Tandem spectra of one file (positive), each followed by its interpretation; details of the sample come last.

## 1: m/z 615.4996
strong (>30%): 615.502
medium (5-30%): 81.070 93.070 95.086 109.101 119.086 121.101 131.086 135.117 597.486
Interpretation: C39H67O5+; most likely C39H66O5 as [M+H]+. No structure assigned. (p = 0.91). It comes off at 8.9 min.
Annotated peaks: 615.502: C39H67O5+ (precursor); 135.117: C10H15+; 131.086: C10H11+; 121.101: C9H13+; 119.086: C9H11+; 109.101: C8H13+; 95.086: C7H11+; 93.070: C7H9+; 81.070: C6H9+

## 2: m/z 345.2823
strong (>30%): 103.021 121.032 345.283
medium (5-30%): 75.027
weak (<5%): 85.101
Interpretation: C20H41O2S+; most likely C20H40O2S as [M+H]+. No structure assigned. (p = 0.96). It comes off at 8.7 min.
Annotated peaks: 345.283: C20H41O2S+ (precursor); 121.032: C4H9O2S+; 103.021: C4H7OS+; 75.027: C3H7S+
Chance of each structure for C20H40O2S [M+H]+: 0.15 CCCCCCCCCCCCCCCCOC(=O)CCSC (in silico); 0.85 not listed

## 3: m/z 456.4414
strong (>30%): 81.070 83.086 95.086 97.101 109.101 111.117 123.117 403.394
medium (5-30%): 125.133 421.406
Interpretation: The ion is C28H58NO3+. (p = 0.99). It comes off at 8.1 min.
Annotated peaks: 421.406: C28H53O2+; 403.394: C28H51O+; 125.133: C9H17+; 123.117: C9H15+; 111.117: C8H15+; 109.101: C8H13+; 97.101: C7H13+; 95.086: C7H11+; 83.086: C6H11+; 81.070: C6H9+

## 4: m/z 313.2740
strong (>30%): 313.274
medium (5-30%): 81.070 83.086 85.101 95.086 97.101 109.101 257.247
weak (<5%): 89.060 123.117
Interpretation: The ion is C19H37O3+. (p = 1.00). It comes off at 7.9 min.
Annotated peaks: 313.274: C19H37O3+ (precursor); 257.247: C16H33O2+; 123.117: C9H15+; 109.101: C8H13+; 97.101: C7H13+; 95.086: C7H11+; 85.101: C6H13+; 83.086: C6H11+; 81.070: C6H9+

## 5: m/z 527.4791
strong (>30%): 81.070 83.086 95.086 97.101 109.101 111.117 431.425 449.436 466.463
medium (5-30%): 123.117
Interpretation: C31H63N2O4+; most likely C31H62N2O4 as [M+H]+. No structure assigned. (p = 0.92). It comes off at 8.9 min.
Annotated peaks: 466.463: C30H60NO2+; 449.436: C30H57O2+; 431.425: C30H55O+; 123.117: C9H15+; 111.117: C8H15+; 109.101: C8H13+; 97.101: C7H13+; 95.086: C7H11+; 83.086: C6H11+; 81.070: C6H9+

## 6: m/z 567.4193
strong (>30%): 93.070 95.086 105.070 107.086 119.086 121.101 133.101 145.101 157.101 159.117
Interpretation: The ion is C40H55O2+. Likely class: Prenol lipids. (p = 1.00). It comes off at 8.2 min.
Annotated peaks: 159.117: C12H15+; 157.101: C12H13+; 145.101: C11H13+; 133.101: C10H13+; 121.101: C9H13+; 119.086: C9H11+; 107.086: C8H11+; 105.070: C8H9+; 95.086: C7H11+; 93.070: C7H9+

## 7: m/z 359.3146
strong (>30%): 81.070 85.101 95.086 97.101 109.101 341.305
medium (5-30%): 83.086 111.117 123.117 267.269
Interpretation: [M+H]+ of C21H42O4. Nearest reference: MG 18:0; the fit is partial. It comes off at 7.9 min.
Annotated peaks: 341.305: C21H41O3+; 267.269: C18H35O+; 123.117: C9H15+; 111.117: C8H15+; 109.101: C8H13+; 97.101: C7H13+; 95.086: C7H11+; 85.101: C6H13+; 83.086: C6H11+; 81.070: C6H9+

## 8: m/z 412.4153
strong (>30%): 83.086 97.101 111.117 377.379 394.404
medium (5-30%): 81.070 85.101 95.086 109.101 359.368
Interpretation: C26H54NO2+; most likely C26H53NO2 as [M+H]+. No structure assigned. (p = 0.93). It comes off at 8.9 min.
Annotated peaks: 394.404: C26H52NO+; 377.379: C26H49O+; 359.368: C26H47+; 111.117: C8H15+; 109.101: C8H13+; 97.101: C7H13+; 95.086: C7H11+; 85.101: C6H13+; 83.086: C6H11+; 81.070: C6H9+

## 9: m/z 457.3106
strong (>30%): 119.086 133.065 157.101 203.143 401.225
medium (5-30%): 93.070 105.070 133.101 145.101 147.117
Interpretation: C32H41O2+; most likely C32H40O2 as [M+H]+. No structure assigned. (p = 0.93). It comes off at 8.2 min.
Annotated peaks: 203.143: C14H19O+; 157.101: C12H13+; 147.117: C11H15+; 145.101: C11H13+; 133.101: C10H13+; 133.065: C9H9O+; 119.086: C9H11+; 105.070: C8H9+; 93.070: C7H9+
Chance of each structure for C32H40O2 [M+H]+: 0.21 CC(C=CC=C(C)C=CC=O)=CC=CC=C(C)C=CC=C(C)C=CC1=C(C)C(=O)CCC1(C)C (in silico); 0.79 not listed

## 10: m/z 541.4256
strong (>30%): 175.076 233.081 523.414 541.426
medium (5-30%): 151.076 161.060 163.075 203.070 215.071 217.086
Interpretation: The ion is C35H57O4+. (p = 0.97). It comes off at 8.2 min.
Annotated peaks: 541.426: C35H57O4+ (precursor); 523.414: C35H55O3+; 233.081: C13H13O4+; 217.086: C13H13O3+; 215.071: C13H11O3+; 203.070: C12H11O3+; 175.076: C11H11O2+; 163.075: C10H11O2+; 161.060: C10H9O2+; 151.076: C9H11O2+

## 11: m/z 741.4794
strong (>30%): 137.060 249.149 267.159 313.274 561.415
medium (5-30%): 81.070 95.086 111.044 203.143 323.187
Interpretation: The ion is C40H69O12+. (p = 0.93). It comes off at 7.9 min.
Annotated peaks: 561.415: C34H57O6+; 323.187: C18H27O5+; 313.274: C19H37O3+; 267.159: C15H23O4+; 249.149: C15H21O3+; 203.143: C14H19O+; 137.060: C8H9O2+; 111.044: C6H7O2+; 95.086: C7H11+; 81.070: C6H9+

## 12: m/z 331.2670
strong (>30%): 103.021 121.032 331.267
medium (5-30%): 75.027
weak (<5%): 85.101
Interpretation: C19H39O2S+; most likely C19H38O2S as [M+H]+. No structure assigned. (p = 0.99). It comes off at 7.9 min.
Annotated peaks: 331.267: C19H39O2S+ (precursor); 121.032: C4H9O2S+; 103.021: C4H7OS+; 75.027: C3H7S+
Chance of each structure for C19H38O2S [M+H]+: 0.30 pentadecyl 3-methylsulfanylpropanoate, CCCCCCCCCCCCCCCOC(=O)CCSC; 0.07 CCCCCCCCCCCCCCCOC(=O)CCCS (in silico); 0.63 not listed

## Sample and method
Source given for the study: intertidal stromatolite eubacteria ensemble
MS platform: Q Exactive
Preparation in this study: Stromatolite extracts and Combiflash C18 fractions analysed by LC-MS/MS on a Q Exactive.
Setting: intertidal pool
Study: South African Stromatolites 03/18 Scoenmakerskop
MassIVE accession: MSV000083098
